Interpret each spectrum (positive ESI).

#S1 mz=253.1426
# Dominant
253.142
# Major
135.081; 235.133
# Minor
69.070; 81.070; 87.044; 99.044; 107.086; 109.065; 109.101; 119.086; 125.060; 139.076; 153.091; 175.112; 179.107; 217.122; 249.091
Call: No confident match or formula. Retention 3.1 min.

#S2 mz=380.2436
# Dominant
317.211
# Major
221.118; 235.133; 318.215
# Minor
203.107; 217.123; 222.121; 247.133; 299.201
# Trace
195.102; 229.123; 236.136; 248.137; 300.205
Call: Ion C21H34NO5+, likely [M+NH4]+ of C21H30O5; structure open. Class: Prenol lipids. Retention 4.5 min.
Peak formulas, by exact mass: 317.211 C20H29O3+ loss of CH5NO2; 299.201 C20H27O2+ loss of CH7NO3; 247.133 C15H19O3+; 235.133 C14H19O3+; 221.118 C13H17O3+; 217.123 C14H17O2+; 203.107 C13H15O2+

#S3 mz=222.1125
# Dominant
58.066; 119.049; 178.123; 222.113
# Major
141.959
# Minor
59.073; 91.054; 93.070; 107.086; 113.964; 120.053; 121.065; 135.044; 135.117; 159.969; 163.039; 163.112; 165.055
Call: Composition C12H16NO3+; not identified further. Retention 3.5 min.
Peak formulas, by exact mass: 222.113 C12H16NO3+ precursor; 178.123 C11H16NO+ loss of CO2; 165.055 C9H9O3+ loss of C3H7N; 163.112 C11H15O+ loss of CHNO2; 163.039 C9H7O3+ loss of C3H9N; 135.117 C10H15+ loss of C2HNO3; 135.044 C8H7O2+ loss of C4H9NO; 121.065 C8H9O+; 119.049 C8H7O+; 107.086 C8H11+; 93.070 C7H9+; 91.054 C7H7+; 58.066 C3H8N+

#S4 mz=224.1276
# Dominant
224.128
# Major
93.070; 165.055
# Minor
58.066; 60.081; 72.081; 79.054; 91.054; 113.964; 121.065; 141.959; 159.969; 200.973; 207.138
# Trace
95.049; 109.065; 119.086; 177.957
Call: Composition C12H18NO3+; not identified further. Retention 3.2 min.
Peak formulas, by exact mass: 224.128 C12H18NO3+ precursor; 165.055 C9H9O3+ loss of C3H9N; 121.065 C8H9O+; 119.086 C9H11+; 109.065 C7H9O+; 95.049 C6H7O+; 93.070 C7H9+; 91.054 C7H7+; 79.054 C6H7+; 72.081 C4H10N+; 60.081 C3H10N+; 58.066 C3H8N+

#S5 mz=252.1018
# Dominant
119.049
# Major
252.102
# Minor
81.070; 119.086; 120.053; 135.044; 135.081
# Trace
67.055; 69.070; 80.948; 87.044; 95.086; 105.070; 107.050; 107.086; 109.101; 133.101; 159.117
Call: Composition C16H14NO2+; not identified further. Retention 4.4 min.
Peak formulas, by exact mass: 252.102 C16H14NO2+ precursor; 135.044 C8H7O2+; 119.049 C8H7O+; 81.070 C6H9+; 67.055 C5H7+

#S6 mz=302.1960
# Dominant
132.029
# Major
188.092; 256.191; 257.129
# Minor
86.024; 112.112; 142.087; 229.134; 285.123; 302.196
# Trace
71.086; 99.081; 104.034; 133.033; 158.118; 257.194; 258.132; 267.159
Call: Ion C15H28NO5+, likely [M+H]+ of C15H27NO5; structure open. Class: Carboxylic acids and derivatives. Retention 3.2 min.
Peak formulas, by exact mass: 302.196 C15H28NO5+ precursor; 256.191 C14H26NO3+ loss of CH2O2; 188.092 C8H14NO4+; 158.118 C8H16NO2+; 142.087 C7H12NO2+; 132.029 C4H6NO4+; 112.112 C7H14N+; 86.024 C3H4NO2+

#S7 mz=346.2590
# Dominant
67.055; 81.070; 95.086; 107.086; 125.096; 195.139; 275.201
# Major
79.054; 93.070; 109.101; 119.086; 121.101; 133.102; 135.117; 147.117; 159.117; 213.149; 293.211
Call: Ion C18H36NO5+, likely [M+NH4]+ of C18H32O5; structure open. Class: Fatty Acyls. Retention 3.7 min.
Peak formulas, by exact mass: 293.211 C18H29O3+ loss of 2 H2O + NH3; 275.201 C18H27O2+ loss of H9NO3; 213.149 C12H21O3+; 159.117 C12H15+; 147.117 C11H15+; 135.117 C10H15+; 133.102 C10H13+; 125.096 C8H13O+; 121.101 C9H13+; 119.086 C9H11+; 109.101 C8H13+; 107.086 C8H11+; 95.086 C7H11+; 93.070 C7H9+; 81.070 C6H9+; 79.054 C6H7+; 67.055 C5H7+

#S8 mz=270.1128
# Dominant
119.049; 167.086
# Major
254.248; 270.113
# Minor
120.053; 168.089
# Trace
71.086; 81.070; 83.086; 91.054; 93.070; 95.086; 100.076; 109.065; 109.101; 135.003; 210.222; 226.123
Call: Composition C16H16NO3+; not identified further. Class: Benzene and substituted derivatives. Retention 4.4 min.
Peak formulas, by exact mass: 270.113 C16H16NO3+ precursor; 167.086 C13H11+; 119.049 C8H7O+; 100.076 C5H10NO+; 95.086 C7H11+; 93.070 C7H9+; 91.054 C7H7+

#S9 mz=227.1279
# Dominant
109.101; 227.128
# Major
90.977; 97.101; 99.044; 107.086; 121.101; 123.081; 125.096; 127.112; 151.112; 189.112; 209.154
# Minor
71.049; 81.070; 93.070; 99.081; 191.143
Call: Composition C12H19O4+; not identified further. Retention 2.9 min.
Peak formulas, by exact mass: 227.128 C12H19O4+ precursor; 189.112 C9H17O4+ loss of C3H2; 151.112 C10H15O+ loss of C2H4O3; 127.112 C8H15O+; 125.096 C8H13O+; 123.081 C8H11O+; 121.101 C9H13+; 109.101 C8H13+; 107.086 C8H11+; 99.081 C6H11O+; 99.044 C5H7O2+; 97.101 C7H13+; 93.070 C7H9+; 81.070 C6H9+; 71.049 C4H7O+

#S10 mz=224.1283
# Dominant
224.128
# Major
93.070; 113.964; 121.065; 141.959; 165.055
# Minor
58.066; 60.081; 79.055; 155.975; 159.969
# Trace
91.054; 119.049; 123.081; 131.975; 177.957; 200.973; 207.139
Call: Composition C12H18NO3+; not identified further. Retention 3.6 min.
Peak formulas, by exact mass: 224.128 C12H18NO3+ precursor; 165.055 C9H9O3+ loss of C3H9N; 123.081 C8H11O+; 121.065 C8H9O+; 119.049 C8H7O+; 93.070 C7H9+; 91.054 C7H7+; 79.055 C6H7+; 60.081 C3H10N+; 58.066 C3H8N+

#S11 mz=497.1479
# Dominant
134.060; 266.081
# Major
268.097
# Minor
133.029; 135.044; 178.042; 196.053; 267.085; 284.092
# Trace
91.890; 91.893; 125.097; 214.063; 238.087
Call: Unassigned. Retention 3.6 min.

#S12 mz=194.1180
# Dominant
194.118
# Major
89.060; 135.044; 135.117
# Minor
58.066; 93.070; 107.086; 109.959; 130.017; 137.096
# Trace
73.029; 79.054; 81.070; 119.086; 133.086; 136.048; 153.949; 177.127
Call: Composition C11H16NO2+; not identified further. Retention 3.9 min.
Chance of each structure: (3-carboxyphenyl)methyl-trimethylazanium, C[N+](C)(C)Cc1cccc(C(=O)O)c1 as [M]+ (0.22); (4-carboxyphenyl)methyl-trimethylazanium, C[N+](C)(C)Cc1ccc(C(=O)O)cc1 as [M]+ (0.17); 1,3-Benzodioxolylbutanamine, CCC(N)Cc1ccc2c(c1)OCO2 as [M+H]+ (0.11); C[N+](C)(C)CC(=O)c1ccc(O)cc1 as [M]+ (in silico) (0.03); none of these (0.47)
Peak formulas, by exact mass: 194.118 C11H16NO2+ precursor; 137.096 C9H13O+ loss of C2H3NO; 135.117 C10H15+ loss of CHNO2; 135.044 C8H7O2+ loss of C3H9N; 119.086 C9H11+ loss of C2H5NO2; 107.086 C8H11+ loss of C3H5NO2; 93.070 C7H9+; 81.070 C6H9+; 79.054 C6H7+; 73.029 C3H5O2+; 58.066 C3H8N+

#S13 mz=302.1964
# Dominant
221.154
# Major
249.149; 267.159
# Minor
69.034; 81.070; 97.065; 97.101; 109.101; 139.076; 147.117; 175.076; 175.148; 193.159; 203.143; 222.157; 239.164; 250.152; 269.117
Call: Composition C15H28NO5+; not identified further. Retention 3.7 min.
Peak formulas, by exact mass: 267.159 C15H23O4+ loss of H2O + NH3; 249.149 C15H21O3+ loss of 2 H2O + NH3; 239.164 C14H23O3+ loss of CH5NO2; 221.154 C14H21O2+ loss of CH7NO3; 203.143 C14H19O+ loss of CH9NO4; 193.159 C13H21O+; 175.148 C13H19+; 147.117 C11H15+; 139.076 C8H11O2+; 109.101 C8H13+; 97.101 C7H13+; 97.065 C6H9O+; 81.070 C6H9+; 69.034 C4H5O+

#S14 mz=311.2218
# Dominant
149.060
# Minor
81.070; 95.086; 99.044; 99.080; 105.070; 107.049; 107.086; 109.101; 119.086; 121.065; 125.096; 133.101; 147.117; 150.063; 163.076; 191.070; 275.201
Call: Composition C18H31O4+; not identified further. Retention 3.3 min.
Peak formulas, by exact mass: 275.201 C18H27O2+ loss of 2 H2O; 163.076 C10H11O2+; 149.060 C9H9O2+; 147.117 C11H15+; 133.101 C10H13+; 125.096 C8H13O+; 121.065 C8H9O+; 119.086 C9H11+; 109.101 C8H13+; 107.086 C8H11+; 107.049 C7H7O+; 105.070 C8H9+; 99.080 C6H11O+; 99.044 C5H7O2+; 95.086 C7H11+; 81.070 C6H9+

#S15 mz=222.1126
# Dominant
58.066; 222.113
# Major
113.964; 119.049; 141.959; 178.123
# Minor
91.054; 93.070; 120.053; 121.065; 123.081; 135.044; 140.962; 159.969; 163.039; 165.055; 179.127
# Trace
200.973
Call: Composition C12H16NO3+; not identified further. Retention 4.1 min.
Peak formulas, by exact mass: 222.113 C12H16NO3+ precursor; 178.123 C11H16NO+ loss of CO2; 165.055 C9H9O3+ loss of C3H7N; 163.039 C9H7O3+ loss of C3H9N; 135.044 C8H7O2+ loss of C4H9NO; 123.081 C8H11O+ loss of C4H5NO2; 121.065 C8H9O+; 119.049 C8H7O+; 93.070 C7H9+; 91.054 C7H7+; 58.066 C3H8N+

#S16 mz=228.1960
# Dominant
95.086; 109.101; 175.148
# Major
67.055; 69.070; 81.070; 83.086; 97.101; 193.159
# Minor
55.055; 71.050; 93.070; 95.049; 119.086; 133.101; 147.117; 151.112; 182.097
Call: Composition C13H26NO2+; not identified further. Class: Fatty Acyls. Retention 4.2 min.
Peak formulas, by exact mass: 193.159 C13H21O+ loss of H2O + NH3; 175.148 C13H19+ loss of 2 H2O + NH3; 151.112 C10H15O+ loss of C3H11NO; 147.117 C11H15+ loss of C2H11NO2; 133.101 C10H13+ loss of C3H13NO2; 119.086 C9H11+; 109.101 C8H13+; 97.101 C7H13+; 95.086 C7H11+; 95.049 C6H7O+; 93.070 C7H9+; 83.086 C6H11+; 81.070 C6H9+; 71.050 C4H7O+; 69.070 C5H9+; 67.055 C5H7+; 55.055 C4H7+

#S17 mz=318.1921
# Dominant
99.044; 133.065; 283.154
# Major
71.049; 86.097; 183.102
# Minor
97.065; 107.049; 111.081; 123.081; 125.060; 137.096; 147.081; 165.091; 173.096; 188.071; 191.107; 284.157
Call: Composition C15H28NO6+; not identified further. Retention 3.0 min.
Peak formulas, by exact mass: 283.154 C15H23O5+ loss of H2O + NH3; 191.107 C12H15O2+; 183.102 C10H15O3+; 173.096 C12H13O+; 165.091 C10H13O2+; 147.081 C10H11O+; 137.096 C9H13O+; 133.065 C9H9O+; 125.060 C7H9O2+; 123.081 C8H11O+; 111.081 C7H11O+; 107.049 C7H7O+; 99.044 C5H7O2+; 97.065 C6H9O+; 71.049 C4H7O+

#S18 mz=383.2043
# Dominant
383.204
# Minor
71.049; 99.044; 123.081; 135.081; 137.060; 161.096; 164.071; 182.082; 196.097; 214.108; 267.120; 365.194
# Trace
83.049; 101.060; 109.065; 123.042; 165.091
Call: Formula C16H26N6O5 ([M+H]+), rings plus double bonds: 7. No structure assigned. Retention 2.9 min.
Peak formulas, by exact mass: 383.204 C16H27N6O5+ precursor; 365.194 C16H25N6O4+ loss of H2O; 267.120 C10H15N6O3+; 214.108 C10H16NO4+; 196.097 C10H14NO3+; 182.082 C9H12NO3+; 165.091 C10H13O2+; 164.071 C9H10NO2+; 161.096 C11H13O+; 137.060 C8H9O2+; 135.081 C9H11O+; 123.081 C8H11O+; 109.065 C7H9O+; 101.060 C5H9O2+; 99.044 C5H7O2+; 83.049 C5H7O+; 71.049 C4H7O+

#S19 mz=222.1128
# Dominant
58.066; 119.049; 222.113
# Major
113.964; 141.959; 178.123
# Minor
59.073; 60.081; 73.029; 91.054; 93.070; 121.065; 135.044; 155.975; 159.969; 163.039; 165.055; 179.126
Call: Composition C12H16NO3+; not identified further. Retention 3.7 min.
Peak formulas, by exact mass: 222.113 C12H16NO3+ precursor; 178.123 C11H16NO+ loss of CO2; 165.055 C9H9O3+ loss of C3H7N; 163.039 C9H7O3+ loss of C3H9N; 135.044 C8H7O2+ loss of C4H9NO; 121.065 C8H9O+; 119.049 C8H7O+; 93.070 C7H9+; 91.054 C7H7+; 73.029 C3H5O2+; 60.081 C3H10N+; 58.066 C3H8N+

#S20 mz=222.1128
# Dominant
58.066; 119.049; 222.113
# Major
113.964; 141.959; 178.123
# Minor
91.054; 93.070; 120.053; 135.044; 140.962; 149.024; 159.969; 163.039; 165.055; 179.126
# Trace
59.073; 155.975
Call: Composition C12H16NO3+; not identified further. Retention 4.5 min.
Peak formulas, by exact mass: 222.113 C12H16NO3+ precursor; 178.123 C11H16NO+ loss of CO2; 165.055 C9H9O3+ loss of C3H7N; 163.039 C9H7O3+ loss of C3H9N; 149.024 C8H5O3+ loss of C4H11N; 135.044 C8H7O2+ loss of C4H9NO; 119.049 C8H7O+; 93.070 C7H9+; 91.054 C7H7+; 58.066 C3H8N+

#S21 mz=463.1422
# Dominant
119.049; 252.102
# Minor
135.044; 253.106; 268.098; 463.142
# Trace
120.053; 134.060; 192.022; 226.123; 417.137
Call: Ion C26H24ClN2O4+, likely [M+H]+ of C26H23ClN2O4; structure open. Class: Benzene and substituted derivatives. Retention 4.4 min.
Peak formulas, by exact mass: 463.142 C26H24ClN2O4+ precursor; 268.098 C16H14NO3+; 252.102 C16H14NO2+; 226.123 C15H16NO+; 135.044 C8H7O2+; 119.049 C8H7O+

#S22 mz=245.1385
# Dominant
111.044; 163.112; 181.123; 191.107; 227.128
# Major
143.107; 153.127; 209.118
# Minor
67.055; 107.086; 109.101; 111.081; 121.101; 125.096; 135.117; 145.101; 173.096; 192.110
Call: Ion C12H21O5+, likely [M+H]+ of C12H20O5; structure open. Retention 3.3 min.
Peak formulas, by exact mass: 227.128 C12H19O4+ loss of H2O; 209.118 C12H17O3+ loss of 2 H2O; 191.107 C12H15O2+ loss of 3 H2O; 181.123 C11H17O2+ loss of CH2O2 + H2O; 173.096 C12H13O+ loss of H8O4; 163.112 C11H15O+ loss of CH6O4; 153.127 C10H17O+ loss of C2H4O4; 145.101 C11H13+; 143.107 C8H15O2+; 135.117 C10H15+; 125.096 C8H13O+; 121.101 C9H13+; 111.081 C7H11O+; 111.044 C6H7O2+; 109.101 C8H13+; 107.086 C8H11+; 67.055 C5H7+

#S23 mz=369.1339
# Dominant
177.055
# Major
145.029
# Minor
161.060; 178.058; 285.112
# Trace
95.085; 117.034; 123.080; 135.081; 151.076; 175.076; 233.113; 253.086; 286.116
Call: C21H20O6, seen as [M+H]+. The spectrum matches curcumin, c1cc(C=CC(=O)CC(=O)C=Cc2ccc(O)c(OC)c2)cc(OC)c1O (MSI level 2). The spectrum does not separate it from COc1cc(C=CC(=O)C=C(O)C=Cc2ccc(O)c(OC)c2)ccc1O. Belongs to Phenylpropanoids and polyketides > Diarylheptanoids. Retention 4.4 min.
Peak formulas, by exact mass: 285.112 C17H17O4+ loss of C4H4O2; 253.086 C16H13O3+; 177.055 C10H9O3+; 175.076 C11H11O2+; 161.060 C10H9O2+; 151.076 C9H11O2+; 145.029 C9H5O2+; 117.034 C8H5O+

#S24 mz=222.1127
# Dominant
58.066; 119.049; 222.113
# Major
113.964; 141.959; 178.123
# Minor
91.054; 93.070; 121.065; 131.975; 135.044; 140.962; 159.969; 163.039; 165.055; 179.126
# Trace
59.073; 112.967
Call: Composition C12H16NO3+; not identified further. Retention 4.3 min.
Peak formulas, by exact mass: 222.113 C12H16NO3+ precursor; 178.123 C11H16NO+ loss of CO2; 165.055 C9H9O3+ loss of C3H7N; 163.039 C9H7O3+ loss of C3H9N; 135.044 C8H7O2+ loss of C4H9NO; 121.065 C8H9O+; 119.049 C8H7O+; 93.070 C7H9+; 91.054 C7H7+; 58.066 C3H8N+

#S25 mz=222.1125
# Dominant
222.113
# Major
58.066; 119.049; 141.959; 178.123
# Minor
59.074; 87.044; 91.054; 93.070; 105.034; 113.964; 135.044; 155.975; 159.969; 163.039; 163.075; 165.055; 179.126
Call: Composition C12H16NO3+; not identified further. Retention 3.9 min.
Peak formulas, by exact mass: 222.113 C12H16NO3+ precursor; 178.123 C11H16NO+ loss of CO2; 165.055 C9H9O3+ loss of C3H7N; 163.075 C10H11O2+ loss of C2H5NO; 163.039 C9H7O3+ loss of C3H9N; 135.044 C8H7O2+ loss of C4H9NO; 119.049 C8H7O+; 105.034 C7H5O+; 93.070 C7H9+; 91.054 C7H7+; 87.044 C4H7O2+; 58.066 C3H8N+

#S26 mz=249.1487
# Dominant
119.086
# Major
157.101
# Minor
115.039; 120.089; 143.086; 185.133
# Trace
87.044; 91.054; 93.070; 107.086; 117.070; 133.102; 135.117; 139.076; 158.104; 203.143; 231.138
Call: Composition C15H21O3+; not identified further. Retention 2.9 min.
Peak formulas, by exact mass: 231.138 C15H19O2+ loss of H2O; 185.133 C14H17+ loss of CH2O2 + H2O; 157.101 C12H13+ loss of C3H8O3; 143.086 C11H11+; 135.117 C10H15+; 119.086 C9H11+; 115.039 C5H7O3+

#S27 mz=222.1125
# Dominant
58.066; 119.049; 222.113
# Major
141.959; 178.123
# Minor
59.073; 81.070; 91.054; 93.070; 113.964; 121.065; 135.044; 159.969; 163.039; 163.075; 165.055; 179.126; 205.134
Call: Composition C12H16NO3+; not identified further. Retention 3.3 min.
Peak formulas, by exact mass: 222.113 C12H16NO3+ precursor; 178.123 C11H16NO+ loss of CO2; 165.055 C9H9O3+ loss of C3H7N; 163.075 C10H11O2+ loss of C2H5NO; 163.039 C9H7O3+ loss of C3H9N; 135.044 C8H7O2+ loss of C4H9NO; 121.065 C8H9O+; 119.049 C8H7O+; 93.070 C7H9+; 91.054 C7H7+; 81.070 C6H9+; 58.066 C3H8N+

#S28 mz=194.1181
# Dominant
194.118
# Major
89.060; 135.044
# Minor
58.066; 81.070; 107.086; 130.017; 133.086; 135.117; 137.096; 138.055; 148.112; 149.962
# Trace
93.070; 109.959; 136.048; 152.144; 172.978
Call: Composition C11H16NO2+; not identified further. Retention 3.5 min.
Chance of each structure: (3-carboxyphenyl)methyl-trimethylazanium, C[N+](C)(C)Cc1cccc(C(=O)O)c1 as [M]+ (0.22); (4-carboxyphenyl)methyl-trimethylazanium, C[N+](C)(C)Cc1ccc(C(=O)O)cc1 as [M]+ (0.17); 1,3-Benzodioxolylbutanamine, CCC(N)Cc1ccc2c(c1)OCO2 as [M+H]+ (0.11); C[N+](C)(C)CC(=O)c1ccc(O)cc1 as [M]+ (in silico) (0.03); none of these (0.47)
Peak formulas, by exact mass: 194.118 C11H16NO2+ precursor; 148.112 C10H14N+ loss of CH2O2; 138.055 C7H8NO2+ loss of C4H8; 137.096 C9H13O+ loss of C2H3NO; 135.117 C10H15+ loss of CHNO2; 135.044 C8H7O2+ loss of C3H9N; 107.086 C8H11+ loss of C3H5NO2; 93.070 C7H9+; 81.070 C6H9+; 58.066 C3H8N+

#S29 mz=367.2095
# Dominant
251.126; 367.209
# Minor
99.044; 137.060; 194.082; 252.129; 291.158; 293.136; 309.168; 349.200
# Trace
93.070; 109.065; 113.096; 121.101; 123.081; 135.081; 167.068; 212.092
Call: Ion C18H32NaO6+, likely [M+Na]+ of C18H32O6; structure open. Another ion of the same compound would help confirm this. Retention 3.2 min.
Peak formulas, by exact mass: 367.209 C18H32NaO6+ precursor; 349.200 C18H30NaO5+ loss of H2O; 309.168 C15H26NaO5+ loss of C3H6O; 293.136 C14H22NaO5+ loss of C4H10O; 291.158 C15H24NaO4+ loss of C3H8O2; 251.126 C12H20NaO4+; 167.068 C7H12NaO3+; 137.060 C8H9O2+; 135.081 C9H11O+; 123.081 C8H11O+; 121.101 C9H13+; 113.096 C7H13O+; 109.065 C7H9O+; 99.044 C5H7O2+; 93.070 C7H9+

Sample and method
Organism or sample type: Homo sapiens
Mass spectrometer: Q Exactive
Study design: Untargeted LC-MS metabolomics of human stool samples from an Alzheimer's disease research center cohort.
Material: stool
Study: U19 Stanford ADRC Samples
Keywords: metabolomics, stool samples
